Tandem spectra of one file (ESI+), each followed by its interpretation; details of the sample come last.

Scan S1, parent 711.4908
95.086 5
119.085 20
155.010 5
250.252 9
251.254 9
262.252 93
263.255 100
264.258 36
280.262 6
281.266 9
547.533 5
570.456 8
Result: Unassigned. RT 43.0 min.

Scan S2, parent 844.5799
92.120 5
106.851 7
121.076 5
134.026 6
184.073 100 C5H15NO4P+
185.077 11
195.003 9
217.160 6
217.941 7
219.172 8
295.292 7
390.329 6
408.276 11 C24H41O3P+•
487.032 6
661.476 45 C36H70O8P+
Result: Level 4: C49H83NO8P+. RT 43.2 min.

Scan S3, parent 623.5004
91.054 17 C7H7+
93.070 13 C7H9+
95.085 24 C7H11+
105.070 13 C8H9+
107.085 8 C8H11+
109.101 15 C8H13+
117.070 12 C9H9+
119.085 16 C9H11+
121.101 7 C9H13+
123.117 8 C9H15+
131.085 17 C10H11+
133.101 10 C10H13+
145.101 12 C11H13+
159.116 7 C12H15+
201.163 6 C15H21+
239.236 12 C16H31O+
313.273 8 C19H37O3+
623.501 100 C41H67O4+ (precursor)
Result: Likely formula C41H68O5 ([M+H-H2O]+, ion C41H67O4+). Class: Glycerolipids. RT 45.6 min.

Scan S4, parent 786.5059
91.054 8 C7H7+
93.070 16 C7H9+
95.085 9 C7H11+
105.070 6 C8H9+
107.085 10 C8H11+
117.069 5 C9H9+
119.085 7 C9H11+
121.101 8 C9H13+
131.085 8 C10H11+
133.101 5 C10H13+
135.116 5 C10H15+
163.148 8 C12H19+
184.073 100 C5H15NO4P+
385.275 10
601.520 10
645.485 39 C43H65O4+
688.440 7
786.495 5
Result: Precursor ion composition C45H73NO8P+; no structure assigned. RT 46.1 min.

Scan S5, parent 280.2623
95.085 7 C7H11+
109.101 8 C8H13+
114.091 5 C6H12NO+
123.117 6 C9H15+
128.107 5 C7H14NO+
135.116 5 C10H15+
142.122 5 C8H16NO+
149.132 6 C11H17+
151.148 5 C11H19+
156.138 4 C9H18NO+
161.132 4
163.148 5 C12H19+
165.163 7 C12H21+
175.148 4
179.179 5 C13H23+
245.226 43 C18H29+ loss of H2O + NH3
263.236 67 C18H31O+ loss of NH3
280.263 100 C18H34NO+ (precursor)
Result: Ion formula C18H34NO+; adduct and structure open. Class: Fatty Acyls. RT 42.5 min.

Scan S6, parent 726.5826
252.268 24 C17H34N+
264.268 100 C18H34N+
265.272 10
282.279 12 C18H36NO+
Result: [M+H]+ of HexCer 18:1;O2/18:1, C42H79NO8 (rule-based lipid annotation). RT 46.7 min.

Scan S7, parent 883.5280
95.086 6 C7H11+
131.085 6 C10H11+
157.101 6 C12H13+
169.100 9 C13H13+
197.131 7
199.148 7 C15H19+
211.146 7
213.163 11 C16H21+
269.226 24 C20H29+
283.241 10 C21H31+
293.226 31 C22H29+
311.236 69 C22H31O+
313.273 100 C19H37O3+
327.230 6
367.261 97
385.274 15 C25H37O3+
623.500 60
641.511 12
Result: [M+H]+ of PI 38:6, C47H79O13P. RT 42.5 min.

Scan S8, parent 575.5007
93.070 18 C7H9+
95.085 100 C7H11+
97.101 19 C7H13+
107.085 15 C8H11+
109.101 57 C8H13+
119.085 9 C9H11+
121.101 26 C9H13+
123.116 39 C9H15+
133.101 12 C10H13+
135.116 17 C10H15+
137.132 18 C10H17+
147.116 10 C11H15+
149.132 10 C11H17+
161.132 11 C12H17+
175.147 8 C13H19+
239.236 8 C16H31O+
263.236 13 C18H31O+
575.502 42 C37H67O4+ (precursor)
Result: Ion formula C37H67O4+; adduct and structure open. Class: Glycerolipids. RT 44.0 min.

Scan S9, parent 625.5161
91.054 43 C7H7+
93.070 36 C7H9+
95.085 70 C7H11+
97.101 25 C7H13+
105.070 37 C8H9+
107.085 22 C8H11+
109.101 44 C8H13+
117.070 18 C9H9+
119.085 46 C9H11+
121.101 45 C9H13+
123.116 17 C9H15+
131.085 24 C10H11+
133.101 30 C10H13+
135.116 36 C10H15+
203.179 26 C15H23+
265.251 15 C18H33O+
339.288 100 C21H39O3+
625.517 32 C41H69O4+ (precursor)
Result: Likely formula C41H70O5 ([M+H-H2O]+, ion C41H69O4+). Class: Glycerolipids. RT 46.4 min.

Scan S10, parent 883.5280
95.085 13 C7H11+
184.072 14 C9H12O4+•
199.148 11 C15H19+
269.227 20 C20H29+
270.228 18
293.226 26 C22H29+
294.228 27
311.236 62 C22H31O+
312.239 43
313.273 92 C19H37O3+
314.276 69
367.260 72 C18H40O5P+
368.264 88
386.277 11
623.508 11 C34H71O9+
624.505 100
642.516 15
797.503 44
Result: [M+H]+ of PI 38:6, C47H79O13P. RT 42.3 min.

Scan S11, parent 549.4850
93.070 7 C7H9+
95.085 56 C7H11+
97.101 23 C7H13+
107.085 7 C8H11+
109.101 36 C8H13+
111.117 12 C8H15+
121.101 28 C9H13+
123.116 22 C9H15+
135.116 24 C10H15+
137.132 13 C10H17+
149.132 11 C11H17+
219.210 7 C16H27+
237.221 21 C16H29O+
239.236 10 C16H31O+
265.253 5 C18H33O+
294.242 9
311.269 6
549.487 100 C35H65O4+ (precursor)
Result: Likely formula C35H66O5 ([M+H-H2O]+, ion C35H65O4+). Class: Glycerolipids. RT 42.1 min.

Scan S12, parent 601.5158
91.054 10 C7H7+
93.070 32 C7H9+
95.085 57 C7H11+
97.101 17 C7H13+
105.070 13 C8H9+
107.085 26 C8H11+
109.101 39 C8H13+
119.085 11 C9H11+
121.101 31 C9H13+
123.116 22 C9H15+
133.101 9 C10H13+
135.116 20 C10H15+
137.132 9 C10H17+
149.132 11 C11H17+
163.148 22 C12H19+
239.236 12 C16H31O+
289.252 9 C20H33O+
601.517 100 C39H69O4+ (precursor)
Result: Likely formula C39H70O5 ([M+H-H2O]+, ion C39H69O4+). Class: Glycerolipids. RT 46.3 min.

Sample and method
Sample origin: Mus musculus
Instrument: LTQ Orbitrap Velos
Study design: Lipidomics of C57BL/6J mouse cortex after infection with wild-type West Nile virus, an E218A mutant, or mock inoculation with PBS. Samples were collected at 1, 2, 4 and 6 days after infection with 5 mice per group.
Sample metadata: treatment: wild-type West Nile virus; extract: MPLEx chloroform/methanol, lipid phase; time: 6 days; method: LC-MS/MS lipidomics, positive mode, C18 150 mm; material: brain cortex; strain: C57BL/6J
Dataset: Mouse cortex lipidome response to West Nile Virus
Tags: omics, lipidomics, WNV
